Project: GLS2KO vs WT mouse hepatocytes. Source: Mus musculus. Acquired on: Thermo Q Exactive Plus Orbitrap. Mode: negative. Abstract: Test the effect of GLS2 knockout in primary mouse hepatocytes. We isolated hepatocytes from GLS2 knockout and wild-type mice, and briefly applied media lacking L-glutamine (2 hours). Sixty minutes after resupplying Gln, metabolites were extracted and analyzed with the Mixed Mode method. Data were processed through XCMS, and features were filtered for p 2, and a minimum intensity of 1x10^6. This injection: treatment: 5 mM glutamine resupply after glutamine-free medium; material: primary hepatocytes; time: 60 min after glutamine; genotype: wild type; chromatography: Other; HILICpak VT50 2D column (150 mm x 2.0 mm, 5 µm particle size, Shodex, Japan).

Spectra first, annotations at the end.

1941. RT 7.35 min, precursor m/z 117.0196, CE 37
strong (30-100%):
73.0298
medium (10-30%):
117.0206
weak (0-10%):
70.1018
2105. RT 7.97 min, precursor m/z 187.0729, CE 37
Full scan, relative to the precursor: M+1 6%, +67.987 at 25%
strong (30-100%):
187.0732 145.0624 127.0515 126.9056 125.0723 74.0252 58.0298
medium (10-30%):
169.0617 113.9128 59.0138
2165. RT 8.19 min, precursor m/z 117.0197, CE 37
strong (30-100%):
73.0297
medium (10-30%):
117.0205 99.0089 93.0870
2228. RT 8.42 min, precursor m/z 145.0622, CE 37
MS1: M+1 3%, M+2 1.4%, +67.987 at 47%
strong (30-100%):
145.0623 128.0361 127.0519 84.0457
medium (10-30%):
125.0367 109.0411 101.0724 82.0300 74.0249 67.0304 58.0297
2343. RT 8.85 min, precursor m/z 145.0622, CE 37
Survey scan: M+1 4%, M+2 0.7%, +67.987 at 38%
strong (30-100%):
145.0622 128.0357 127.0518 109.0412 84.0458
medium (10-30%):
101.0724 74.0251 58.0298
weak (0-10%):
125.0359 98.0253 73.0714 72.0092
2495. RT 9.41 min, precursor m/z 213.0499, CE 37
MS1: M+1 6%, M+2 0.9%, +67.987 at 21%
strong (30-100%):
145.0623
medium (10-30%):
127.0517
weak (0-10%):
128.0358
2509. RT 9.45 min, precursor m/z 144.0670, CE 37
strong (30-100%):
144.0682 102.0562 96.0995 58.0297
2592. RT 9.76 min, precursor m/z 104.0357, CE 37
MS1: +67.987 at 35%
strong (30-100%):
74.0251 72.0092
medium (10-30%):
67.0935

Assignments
1941 (117.0196): Composition C4H5O4-; not identified further.
Peak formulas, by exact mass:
73.0298 C3H5O2- (CO2 lost)
117.0206 C4H5O4- precursor
2105 (187.0729): Level 3: C7H12N2O4 | [M-H]- | Aceglutamide or isomer | C(C)(=O)NC(CCC(N)=O)C(=O)O.
Peak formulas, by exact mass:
58.0298 C2H4NO- (C5H7NO3 lost)
74.0252 C2H4NO2- (C5H7NO2 lost)
125.0723 C6H9N2O- (CH2O3 lost)
127.0515 C5H7N2O2- (C2H4O2 lost)
145.0624 C5H9N2O3- (C2H2O lost)
169.0617 C7H9N2O3- (H2O lost)
187.0732 C7H11N2O4- precursor
2165 (117.0197): Composition C4H5O4-; not identified further.
Peak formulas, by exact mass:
73.0297 C3H5O2- (CO2 lost)
99.0089 C4H3O3- (H2O lost)
117.0205 C4H5O4- precursor
2228 (145.0622): Level 2: Glutamine | C5H10N2O3 | [M-H]- | N=C(O)CCC(N)C(=O)O The isomer Ala-gly (CC(N)C(=O)NCC(=O)O) fits about as well.
Peak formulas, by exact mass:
58.0297 C2H4NO- (C3H5NO2 lost)
67.0304 C3H3N2- (C2H6O3 lost)
74.0249 C2H4NO2- (C3H5NO lost)
82.0300 C4H4NO- (CH5NO2 lost)
84.0457 C4H6NO- (CH3NO2 lost)
101.0724 C4H9N2O- (CO2 lost)
109.0411 C5H5N2O- (2 H2O lost)
127.0519 C5H7N2O2- (H2O lost)
128.0361 C5H6NO3- (NH3 lost)
145.0623 C5H9N2O3- precursor
2343 (145.0622): Glutamine, C5H10N2O3, [M-H]-, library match (level 2). SMILES N=C(O)CCC(N)C(=O)O.
Peak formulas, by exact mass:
58.0298 C2H4NO- (C3H5NO2 lost)
72.0092 C2H2NO2- (C3H7NO lost)
74.0251 C2H4NO2- glycinate
84.0458 C4H6NO- (CH3NO2 lost)
98.0253 C4H4NO2- (CH5NO lost)
101.0724 C4H9N2O- (CO2 lost)
109.0412 C5H5N2O- (2 H2O lost)
127.0518 C5H7N2O2- (H2O lost)
128.0357 C5H6NO3- (NH3 lost)
145.0622 C5H9N2O3- precursor
2495 (213.0499): Composition C6H10N2NaO5-; not identified further. Another ion of the same compound would help confirm this. (p = 0.93).
Peak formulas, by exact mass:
127.0517 C5H7N2O2- (CH3NaO3 lost)
128.0358 C5H6NO3- (CH4NNaO2 lost)
145.0623 C5H9N2O3- (CHNaO2 lost)
2509 (144.0670): Likely formula C6H11NO3 ([M-H]-, ion C6H10NO3-).
Peak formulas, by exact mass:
58.0297 C2H4NO- (C4H6O2 lost)
102.0562 C4H8NO2- (C2H2O lost)
144.0682 C6H10NO3- precursor
Possible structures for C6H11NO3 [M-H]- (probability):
4-acetamidobutanoate, CC(=O)NCCCC(=O)O (0.43)
2-acetamidobutanoic acid, CCC(NC(C)=O)C(=O)O (0.16)
CC(=O)NC(C)C(O)C=O (in silico) (0.03)
other (0.38)
2592 (104.0357): Likely formula C3H7NO3 ([M-H]-, ion C3H6NO3-). (p = 0.97).
Peak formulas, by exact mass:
72.0092 C2H2NO2- (CH4O lost)
74.0251 C2H4NO2- (CH2O lost)
Possible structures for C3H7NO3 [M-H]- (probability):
SERINE, NC(CO)C(=O)O (0.49)
2,3-dihydroxypropanamide, NC(=O)C(O)CO (0.14)
N,2-dihydroxy-N-methylacetamide, CN(O)C(=O)CO (in silico) (0.03)
other (0.34)
